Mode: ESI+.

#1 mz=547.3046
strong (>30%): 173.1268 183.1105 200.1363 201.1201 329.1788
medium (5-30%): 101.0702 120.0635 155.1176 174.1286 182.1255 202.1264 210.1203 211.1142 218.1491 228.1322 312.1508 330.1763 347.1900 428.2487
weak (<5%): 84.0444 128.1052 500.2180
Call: Ion C23H43N6O9+, likely [M+H]+ of C23H42N6O9; structure open. Likely class: Carboxylic acids and derivatives. RT 1.3 min.
Peak formulas, by exact mass: 84.0444: C4H6NO+ | 101.0702: C4H9N2O+ | 155.1176: C8H15N2O+ | 173.1268: C8H17N2O2+ | 182.1255: C7H14N6+• | 218.1491: C9H20N3O3+ | 228.1322: C10H18N3O3+ | 312.1508: C9H22N5O7+ | 347.1900: C14H27N4O6+ | 428.2487: C19H34N5O6+ loss of C4H9NO3
Chance of each structure for C23H42N6O9 [M+H]+: 18% CC(C)C(NC(=O)C(CCC(N)=O)NC(=O)C(NC(=O)C(N)C(C)O)C(C)C)C(=O)NC(C(=O)O)C(C)O (in silico) | 82% other

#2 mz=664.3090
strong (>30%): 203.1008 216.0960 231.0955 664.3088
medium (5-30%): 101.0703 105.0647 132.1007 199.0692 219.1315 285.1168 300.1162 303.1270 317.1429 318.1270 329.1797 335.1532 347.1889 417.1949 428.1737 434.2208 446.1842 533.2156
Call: Ion C26H46N7O13+, likely [M+H]+ of C26H45N7O13; structure open. Likely class: Carboxylic acids and derivatives. RT 1.2 min.
Peak formulas, by exact mass: 101.0703: C4H9N2O+ | 105.0647: C3H9N2O2+ | 132.1007: C6H14NO2+ | 199.0692: C8H11N2O4+ | 203.1008: C8H15N2O4+ | 216.0960: C8H14N3O4+ | 231.0955: C9H15N2O5+ | 300.1162: C12H18N3O6+ | 533.2156: C20H33N6O11+ loss of C6H13NO2 | 664.3088: precursor
Chance of each structure for C26H45N7O13 [M+H]+: 13% CC(C)CC(NC(=O)C(CO)NC(=O)C(CCC(N)=O)NC(=O)C(CO)NC(=O)C(CCC(=O)O)NC(=O)C(N)C(C)O)C(=O)O (in silico) | 87% other

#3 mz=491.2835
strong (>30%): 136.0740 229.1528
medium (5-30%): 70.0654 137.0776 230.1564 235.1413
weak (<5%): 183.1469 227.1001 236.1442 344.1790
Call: The ion is C25H39N4O6+. Likely class: Carboxylic acids and derivatives. RT 3.2 min.
Peak formulas, by exact mass: 70.0654: C4H8N+ | 229.1528: C11H21N2O3+ | 235.1413: C13H19N2O2+

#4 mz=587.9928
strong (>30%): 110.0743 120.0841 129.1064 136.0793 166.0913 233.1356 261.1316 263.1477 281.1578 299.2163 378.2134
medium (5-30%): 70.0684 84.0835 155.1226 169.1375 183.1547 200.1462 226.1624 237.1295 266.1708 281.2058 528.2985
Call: No annotation. RT 3.5 min.

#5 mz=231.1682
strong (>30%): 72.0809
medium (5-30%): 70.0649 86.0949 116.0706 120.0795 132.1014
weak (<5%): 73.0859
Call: Ion C11H23N2O3+, likely [M+H]+ of C11H22N2O3; structure open. Likely class: Carboxylic acids and derivatives. RT 1.3 min.
Peak formulas, by exact mass: 70.0649: C4H8N+ loss of C7H15NO3 | 72.0809: C4H10N+ loss of C7H13NO3 | 86.0949: C5H12N+ loss of C6H11NO3 | 116.0706: C5H10NO2+ loss of C6H13NO | 120.0795: C8H10N+ loss of C3H13NO3 | 132.1014: C6H14NO2+ loss of C5H9NO

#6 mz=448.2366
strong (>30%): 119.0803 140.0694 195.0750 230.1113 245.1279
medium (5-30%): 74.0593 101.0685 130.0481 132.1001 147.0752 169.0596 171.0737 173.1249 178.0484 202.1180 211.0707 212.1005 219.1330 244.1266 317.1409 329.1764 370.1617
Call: Ion C18H34N5O8+, likely [M+H]+ of C18H33N5O8; structure open. RT 1.1 min.
Peak formulas, by exact mass: 74.0593: C3H8NO+ | 119.0803: C4H11N2O2+ | 140.0694: C7H10NO2+ | 147.0752: C5H11N2O3+ | 169.0596: C7H9N2O3+ | 178.0484: C9H8NO3+ | 195.0750: C9H11N2O3+ | 202.1180: C8H16N3O3+ | 211.0707: C9H11N2O4+ | 212.1005: C9H14N3O3+ | 219.1330: C9H19N2O4+ | 230.1113: C9H16N3O4+ | 244.1266: C10H18N3O4+ | 245.1279: C14H17N2O2+ | 370.1617: C16H24N3O7+ loss of C2H10N2O
Chance of each structure for C18H33N5O8 [M+H]+: 15% CC(C)CC(NC(=O)C(CO)NC(=O)C(CCC(N)=O)NC(=O)C(N)C(C)O)C(=O)O (in silico) | 5% CCC(C)C(NC(=O)C(CO)NC(=O)C(CCC(N)=O)NC(=O)C(N)C(C)O)C(=O)O (in silico) | 80% other

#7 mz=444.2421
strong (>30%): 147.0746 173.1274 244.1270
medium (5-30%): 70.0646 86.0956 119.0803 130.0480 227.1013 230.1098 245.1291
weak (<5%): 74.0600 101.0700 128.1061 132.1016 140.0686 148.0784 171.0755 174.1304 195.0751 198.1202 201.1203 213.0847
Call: Ion C19H34N5O7+, likely [M+H]+ of C19H33N5O7; structure open. RT 1.1 min.
Peak formulas, by exact mass: 70.0646: C4H8N+ | 86.0956: C5H12N+ | 119.0803: C4H11N2O2+ | 173.1274: C8H17N2O2+ | 227.1013: C10H15N2O4+ | 244.1270: C10H18N3O4+
Chance of each structure for C19H33N5O7 [M+H]+: 13% CCC(C)C(NC(=O)C(N)CO)C(=O)N1CCCC1C(=O)NC(CCC(N)=O)C(=O)O (in silico) | 6% CC(C)CC(NC(=O)C(N)CO)C(=O)N1CCCC1C(=O)NC(CCC(N)=O)C(=O)O (in silico) | 81% other

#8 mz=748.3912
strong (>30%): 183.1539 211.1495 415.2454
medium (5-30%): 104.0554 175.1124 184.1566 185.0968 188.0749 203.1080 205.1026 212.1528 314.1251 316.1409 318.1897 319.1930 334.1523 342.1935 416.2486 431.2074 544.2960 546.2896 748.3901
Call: Formula C42H47F2N9O2 ([M+H]+), rings plus double bonds: 23. No structure assigned. RT 3.9 min.
Peak formulas, by exact mass: 175.1124: C9H16FO2+ | 183.1539: C12H20F+ | 185.0968: C10H14FO2+ | 203.1080: C8H13F2N4+ | 318.1897: C16H24N5O2+ | 748.3901: precursor

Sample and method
Species: Mus musculus
Acquired on: impact
Study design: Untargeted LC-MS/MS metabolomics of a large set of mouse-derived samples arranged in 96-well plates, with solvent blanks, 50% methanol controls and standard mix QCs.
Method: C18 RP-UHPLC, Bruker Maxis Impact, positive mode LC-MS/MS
